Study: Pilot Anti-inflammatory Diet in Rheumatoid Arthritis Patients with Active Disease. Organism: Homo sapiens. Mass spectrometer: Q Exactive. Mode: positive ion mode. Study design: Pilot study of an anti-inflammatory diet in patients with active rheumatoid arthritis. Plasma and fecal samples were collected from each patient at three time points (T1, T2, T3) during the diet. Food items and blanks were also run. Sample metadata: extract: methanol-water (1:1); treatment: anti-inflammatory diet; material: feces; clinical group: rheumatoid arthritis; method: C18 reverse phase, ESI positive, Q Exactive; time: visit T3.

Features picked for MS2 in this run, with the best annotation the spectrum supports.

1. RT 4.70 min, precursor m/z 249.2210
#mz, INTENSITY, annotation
67.0549, 39, C5H7+
81.0705, 78, C6H9+
93.0704, 21, C7H9+
95.0860, 100, C7H11+
107.0859, 19, C8H11+
109.1015, 50, C8H13+
121.1014, 26, C9H13+
135.1169, 41, C10H15+
149.1325, 29, C11H17+
249.2212, 73, precursor
Result: Ion formula C17H29O+; adduct and structure open. (p = 1.00)

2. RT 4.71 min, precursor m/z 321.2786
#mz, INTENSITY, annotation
67.0550, 55, C5H7+
69.0706, 29, C5H9+
81.0706, 77, C6H9+
93.0704, 33, C7H9+
95.0861, 100, C7H11+
107.0858, 26, C8H11+
109.1017, 36, C8H13+
113.0601, 27, C6H9O2+
121.1013, 44, C9H13+
135.1171, 35, C10H15+
Result: Ion formula C21H37O2+; adduct and structure open. (p = 1.00)

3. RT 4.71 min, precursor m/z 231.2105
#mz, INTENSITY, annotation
67.0549, 13, C5H7+
81.0705, 17, C6H9+
93.0704, 22, C7H9+
95.0860, 21, C7H11+
107.0859, 18, C8H11+
109.1015, 14, C8H13+
121.1014, 39, C9H13+
135.1169, 58, C10H15+ (C7H12 lost)
149.1325, 42, C11H17+ (C6H10 lost)
231.2107, 100, precursor
Result: Ion formula C17H27+; adduct and structure open. (p = 1.00)

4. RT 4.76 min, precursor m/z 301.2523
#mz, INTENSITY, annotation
67.0549, 31, C5H7+
81.0705, 38, C6H9+
93.0704, 17, C7H9+
95.0860, 40, C7H11+
105.0701, 16, C8H9+
109.1016, 19, C8H13+
131.0856, 21, C10H11+
175.1480, 15, C13H19+
283.2421, 21, C21H31+ (H2O lost)
301.2521, 100, precursor
Result: Ion formula C21H33O+; adduct and structure open. (p = 0.99)

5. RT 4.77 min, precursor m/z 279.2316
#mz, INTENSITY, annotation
67.0550, 65, C5H7+
81.0705, 100, C6H9+
95.0861, 82, C7H11+
107.0861, 20, C8H11+
109.1016, 41, C8H13+
121.1015, 25, C9H13+
123.1171, 27, C9H15+
137.1325, 19, C10H17+
261.2213, 23, C18H29O+ (H2O lost)
279.2330, 91, precursor
Result: Ion formula C18H31O2+; adduct and structure open. (p = 1.00)

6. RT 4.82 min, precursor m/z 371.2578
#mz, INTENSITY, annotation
145.1013, 27, C11H13+
147.1169, 79, C11H15+
161.1326, 9, C12H17+
213.1635, 9, C16H21+
268.2634, 19, 
307.2414, 14, C23H31+ (CH2O2 + H2O lost)
325.2524, 100, C23H33O+ (CH2O2 lost)
335.2370, 13, C24H31O+ (2 H2O lost)
353.2477, 22, C24H33O2+ (H2O lost)
371.2585, 46, precursor
Result: Ion formula C24H35O3+; adduct and structure open. Class: Steroids and steroid derivatives. (p = 1.00)

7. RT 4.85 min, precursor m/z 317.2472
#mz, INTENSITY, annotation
67.0550, 30, C5H7+
71.0862, 24, C5H11+
81.0341, 42, C5H5O+
81.0705, 26, C6H9+
93.0704, 23, C7H9+
99.0809, 22, C6H11O+
107.0859, 18, C8H11+
133.1013, 19, C10H13+
299.2368, 21, C21H31O+ (H2O lost)
317.2475, 100, precursor
Result: Ion formula C21H33O2+; adduct and structure open. (p = 0.99)

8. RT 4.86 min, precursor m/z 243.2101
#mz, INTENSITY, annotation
81.0705, 14, C6H9+
95.0860, 15, C7H11+
107.0859, 8, C8H11+
133.1013, 9, C10H13+
135.1169, 13, C10H15+
147.1168, 16, C11H15+ (C7H12 lost)
149.1326, 12, C11H17+ (C7H10 lost)
161.1325, 9, C12H17+ (C6H10 lost)
187.1481, 13, C14H19+ (C4H8 lost)
243.2108, 100, precursor
Result: Ion formula C18H27+; adduct and structure open. (p = 1.00)

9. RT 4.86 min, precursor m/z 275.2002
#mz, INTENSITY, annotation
93.0704, 16, C7H9+
95.0860, 23, C7H11+
107.0859, 18, C8H11+
121.1014, 18, C9H13+
133.1013, 26, C10H13+
135.1169, 17, C10H15+
147.1168, 29, C11H15+
161.1324, 24, C12H17+
257.1898, 17, C18H25O+ (H2O lost)
275.2007, 100, precursor
Result: Ion formula C18H27O2+; adduct and structure open. (p = 1.00)

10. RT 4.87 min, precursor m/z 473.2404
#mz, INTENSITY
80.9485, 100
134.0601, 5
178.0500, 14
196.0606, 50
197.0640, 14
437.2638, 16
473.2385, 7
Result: No confident match or formula.

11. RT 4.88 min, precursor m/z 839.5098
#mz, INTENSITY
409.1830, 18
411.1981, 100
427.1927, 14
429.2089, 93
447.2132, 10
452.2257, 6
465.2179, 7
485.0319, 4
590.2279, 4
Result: No annotation.

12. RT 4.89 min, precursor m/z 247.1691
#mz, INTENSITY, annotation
81.0705, 20, C6H9+
95.0861, 24, C7H11+
105.0702, 20, C8H9+
119.0858, 31, C9H11+
124.0871, 33, 
133.1013, 35, C10H13+
187.1483, 48, C14H19+ (C2H4O2 lost)
211.1482, 29, C16H19+ (2 H2O lost)
229.1589, 28, C16H21O+ (H2O lost)
247.1696, 100, precursor
Result: Ion formula C16H23O2+; adduct and structure open. (p = 1.00)

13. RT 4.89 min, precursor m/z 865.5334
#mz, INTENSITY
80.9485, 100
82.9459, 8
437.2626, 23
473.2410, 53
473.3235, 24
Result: No confident match or formula.

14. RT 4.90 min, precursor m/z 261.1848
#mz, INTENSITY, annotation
81.0705, 15, C6H9+
95.0861, 21, C7H11+
119.0860, 21, C9H11+
121.1011, 15, C9H13+
133.1015, 32, C10H13+
147.1167, 27, C11H15+
201.1639, 24, C15H21+ (C2H4O2 lost)
225.1634, 20, C17H21+ (2 H2O lost)
243.1746, 22, C17H23O+ (H2O lost)
261.1850, 100, precursor
Result: Ion formula C17H25O2+; adduct and structure open. (p = 1.00)

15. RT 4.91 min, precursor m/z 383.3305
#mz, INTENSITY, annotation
81.0705, 28, C6H9+
95.0861, 38, C7H11+
109.1015, 43, C8H13+
121.1016, 30, C9H13+
133.1014, 19, C10H13+
135.1169, 24, C10H15+
147.1164, 22, C11H15+
215.1795, 30, C16H23+
365.3221, 28, C27H41+ (H2O lost)
383.3312, 100, precursor
Result: Ion formula C27H43O+; adduct and structure open. Class: Steroids and steroid derivatives. (p = 1.00)

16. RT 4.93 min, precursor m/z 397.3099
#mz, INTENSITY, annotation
95.0859, 9, C7H11+
105.0702, 9, C8H9+
107.0859, 9, C8H11+
133.1015, 9, C10H13+
145.1012, 16, C11H13+
147.1170, 8, C11H15+
159.1169, 14, C12H15+
161.1327, 9, C12H17+
213.1638, 13, C16H21+
397.3111, 100, precursor
Result: Ion formula C27H41O2+; adduct and structure open. Class: Steroids and steroid derivatives. (p = 1.00)

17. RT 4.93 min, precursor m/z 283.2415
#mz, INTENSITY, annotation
81.0705, 8, C6H9+
95.0862, 9, C7H11+
131.0858, 8, C10H11+
145.1013, 10, C11H13+
171.1172, 13, C13H15+
185.1325, 13, C14H17+ (C7H14 lost)
199.1482, 9, C15H19+ (C6H12 lost)
213.1645, 8, C16H21+ (C5H10 lost)
223.1479, 10, 
283.2422, 100, precursor
Result: Ion formula C21H31+; adduct and structure open. (p = 0.99)

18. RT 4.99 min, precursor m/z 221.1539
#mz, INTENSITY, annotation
81.0705, 21, C6H9+
93.0702, 20, C7H9+
105.0703, 21, C8H9+
107.0859, 33, C8H11+
119.0857, 29, C9H11+
161.1324, 100, C12H17+ (C2H4O2 lost)
175.1482, 23, C13H19+ (CH2O2 lost)
185.1330, 24, C14H17+ (2 H2O lost)
203.1430, 36, C14H19O+ (H2O lost)
221.1537, 80, precursor
Result: Ion formula C14H21O2+; adduct and structure open. (p = 1.00)

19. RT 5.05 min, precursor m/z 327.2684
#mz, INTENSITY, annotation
81.0705, 21, C6H9+
95.0165, 13, 
95.0859, 17, C7H11+
147.1171, 15, C11H15+
199.1484, 29, C15H19+
201.1642, 13, C15H21+
213.1641, 18, C16H21+
215.1792, 14, C16H23+
309.2571, 74, C23H33+ (H2O lost)
327.2682, 100, precursor
Result: Ion formula C23H35O+; adduct and structure open. (p = 0.99).
Structure candidates, most likely first: C#CC(C)C1CCC2C3CC=C4CC(O)CCC4(C)C3CCC12C as [M+H]+: 11%; C=C1C=CCC23CCC4C(CCC5CC(O)CCC54C)C2CCC13 as [M+H]+: 4%; CC12CCC(O)CC1=CCC1C2CCC2(C)C(CCCC=O)CCC12 as [M+H-H2O]+: 3%; none of these: 82%

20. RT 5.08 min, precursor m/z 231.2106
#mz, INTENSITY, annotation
67.0550, 22, C5H7+
79.0549, 20, C6H7+
81.0705, 26, C6H9+
93.0704, 40, C7H9+
95.0860, 24, C7H11+
107.0859, 26, C8H11+
121.1014, 58, C9H13+
135.1169, 60, C10H15+ (C7H12 lost)
149.1326, 34, C11H17+ (C6H10 lost)
231.2108, 100, precursor
Result: Ion formula C17H27+; adduct and structure open. (p = 1.00)

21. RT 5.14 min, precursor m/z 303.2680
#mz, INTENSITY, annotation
81.0341, 28, C5H5O+
81.0705, 48, C6H9+
95.0860, 49, C7H11+
109.1017, 31, C8H13+
121.1015, 35, C9H13+
133.1014, 25, C10H13+
135.1168, 28, C10H15+
180.1019, 35, 
285.2573, 36, C21H33+ (H2O lost)
303.2682, 100, precursor
Result: Ion formula C21H35O+; adduct and structure open. (p = 1.00).
Structure candidates for C21H34O [M+H]+, most likely first: 2-[(8Z,11Z)-heptadeca-8,11-dienyl]furan, CCCCCC=CCC=CCCCCCCCc1ccco1: 11%; none of these: 89%

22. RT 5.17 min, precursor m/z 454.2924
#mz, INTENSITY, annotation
57.0707, 9, C4H9+
62.0608, 21, C2H8NO+
71.0862, 7, C5H11+
85.1017, 5, C6H13+
95.0862, 6, C7H11+
155.0103, 8, C3H8O5P+
176.0553, 11, 
282.2786, 8, C18H36NO+
313.2737, 100, C19H37O3+
Result: LPE 16:0, C21H44NO7P, [M+H]+; lysophosphatidylethanolamine by its class-specific fragments. The spectrum gives chain length, not branching or attachment site.

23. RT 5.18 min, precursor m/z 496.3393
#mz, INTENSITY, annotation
60.0816, 5, C3H10N+
86.0970, 18, C5H12N+
104.1074, 80, C5H14NO+
125.0000, 5, C2H6O4P+
184.0734, 100, C5H15NO4P+
478.3291, 6, C24H49NO6P+ (H2O lost)
496.3431, 11, precursor
Result: LPC 16:0, C24H50NO7P, [M+H]+; lysophosphatidylcholine by its class-specific fragments.

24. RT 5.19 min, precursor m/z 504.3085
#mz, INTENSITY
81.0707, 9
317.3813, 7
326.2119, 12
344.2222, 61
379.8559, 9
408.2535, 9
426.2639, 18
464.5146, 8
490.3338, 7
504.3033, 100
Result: Unassigned.

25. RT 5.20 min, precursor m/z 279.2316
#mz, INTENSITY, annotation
67.0550, 70, C5H7+
69.0706, 14, C5H9+
81.0705, 100, C6H9+
83.0860, 13, C6H11+
95.0861, 94, C7H11+
109.1016, 70, C8H13+
121.1013, 15, C9H13+
123.1172, 35, C9H15+
137.1326, 21, C10H17+
279.2324, 64, precursor
Result: Ion formula C18H31O2+; adduct and structure open. Class: Fatty Acyls. (p = 1.00)

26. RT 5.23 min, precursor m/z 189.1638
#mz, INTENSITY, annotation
79.0549, 7, C6H7+
81.0705, 11, C6H9+
93.0704, 13, C7H9+ (C7H12 lost)
95.0860, 18, C7H11+ (C7H10 lost)
107.0859, 22, C8H11+ (C6H10 lost)
119.0858, 10, C9H11+ (C5H10 lost)
121.1014, 18, C9H13+ (C5H8 lost)
133.1012, 19, C10H13+ (C4H8 lost)
147.1169, 14, C11H15+ (C3H6 lost)
189.1638, 100, precursor
Result: Ion formula C14H21+; adduct and structure open. (p = 1.00)

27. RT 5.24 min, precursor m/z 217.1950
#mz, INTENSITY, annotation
81.0705, 18, C6H9+
91.0547, 26, C7H7+
93.0703, 25, C7H9+
95.0860, 24, C7H11+
119.0858, 22, C9H11+ (C7H14 lost)
133.1013, 31, C10H13+ (C6H12 lost)
135.1169, 18, C10H15+ (C6H10 lost)
147.1170, 26, C11H15+ (C5H10 lost)
161.1324, 44, C12H17+ (C4H8 lost)
217.1951, 100, precursor
Result: Ion formula C16H25+; adduct and structure open. (p = 0.99)

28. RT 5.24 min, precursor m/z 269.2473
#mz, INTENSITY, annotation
67.0550, 53, C5H7+
69.0706, 63, C5H9+
81.0705, 84, C6H9+
83.0861, 53, C6H11+
87.0446, 58, 
95.0860, 100, C7H11+
109.1015, 54, C8H13+
121.1014, 85, C9H13+
135.1169, 66, C10H15+
269.2475, 96, precursor
Result: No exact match. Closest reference: FA 16:1 ([M+H]+ 255.2319), shifted by +14.0157 (+CH2). That gives C17H32O2 ([M+H]+). Probably one more CH2 (methylated form or homolog); the site is not known. Treat the relationship as a lead only.

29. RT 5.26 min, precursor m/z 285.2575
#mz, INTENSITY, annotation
81.0705, 12, C6H9+
95.0860, 16, C7H11+
121.1015, 14, C9H13+
131.0860, 13, C10H11+
133.1014, 16, C10H13+
145.1013, 22, C11H13+
159.1170, 16, C12H15+
173.1328, 16, C13H17+
187.1481, 19, C14H19+ (C7H14 lost)
285.2576, 100, precursor
Result: Ion formula C21H33+; adduct and structure open. (p = 1.00)

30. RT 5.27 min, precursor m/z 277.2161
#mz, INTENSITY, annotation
67.0550, 33, C5H7+
81.0705, 46, C6H9+
93.0704, 39, C7H9+
95.0860, 44, C7H11+
107.0860, 26, C8H11+
109.1015, 22, C8H13+
121.1013, 37, C9H13+
135.1169, 25, C10H15+
161.1325, 18, C12H17+
277.2162, 100, precursor
Result: Ion formula C18H29O2+; adduct and structure open. (p = 1.00)
